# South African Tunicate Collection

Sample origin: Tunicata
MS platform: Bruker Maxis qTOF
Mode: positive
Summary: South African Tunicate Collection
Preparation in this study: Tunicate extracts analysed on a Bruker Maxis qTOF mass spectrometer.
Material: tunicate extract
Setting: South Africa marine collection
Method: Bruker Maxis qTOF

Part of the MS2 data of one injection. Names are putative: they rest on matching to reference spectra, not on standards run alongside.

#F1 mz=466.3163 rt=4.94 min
448.3088 26 C26H42NO5+
431.2971 28
430.2946 73 C26H40NO4+
413.2900 62 C23H41O6+
412.2849 100 C26H38NO3+
337.2522 36 C24H33O+
319.2451 22 C24H31+
293.2354 21
209.1328 33 C16H17+
157.1017 20 C12H13+
C26H43NO6, [M+H]+: glycocholic acid or an isomer (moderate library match). CC12CCC(O)CC1CC(O)C1C2CC(O)C2(C)C(C(C)CCC(=O)NCC(=O)O)CCC12. Class: Lipids and lipid-like molecules / Steroids and steroid derivatives.

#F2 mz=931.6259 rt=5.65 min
931.6257 37 C52H87N2O12+ precursor
467.3203 20
466.3168 57 C26H44NO6+
448.3058 13 C26H42NO5+
431.2988 8
430.2944 32 C26H40NO4+
413.2882 30
412.2863 100 C26H38NO3+
338.2576 8
337.2533 26 C24H33O+
Composition C52H87N2O12+; not identified further. Likely class: Steroids and steroid derivatives.

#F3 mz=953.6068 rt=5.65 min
953.6068 28 C52H86N2NaO12+ precursor
932.6293 5
490.3064 7
489.3022 26
488.3000 100
467.3183 5 C30H43O4+
466.3156 7
430.2967 6
413.2876 5
412.2873 7 C26H38NO3+
Composition C52H86N2NaO12+; not identified further. Likely class: Steroids and steroid derivatives.

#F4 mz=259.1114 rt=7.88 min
259.1124 100 C19H15O+ precursor
257.2487 5
202.0987 4
182.0679 6
181.0657 44 C13H9O+
153.0708 24 C12H9+
152.0630 11
125.0958 4
106.0383 4
105.0334 25 C7H5O+
Ion C19H15O+, likely [M+H]+ of C19H14O; structure open. Likely class: Benzene and substituted derivatives.
Ranked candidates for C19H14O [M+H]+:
O=C(c1ccccc1)c1ccc(-c2ccccc2)cc1 (42%)
O=C(c1ccccc1)c1ccc2c3c(cccc13)CC2 (3%)
none of these (55%)

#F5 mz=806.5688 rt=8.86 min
806.5683 31 C46H81NO8P+ precursor
773.4645 7
619.5635 7
493.0555 7
355.2769 7
186.0761 10
185.0781 11
184.0735 100 C5H15NO4P+
147.0763 8
133.1007 9 C10H13+
Level 3: PC 38:6 | C46H80NO8P | [M+H]+.
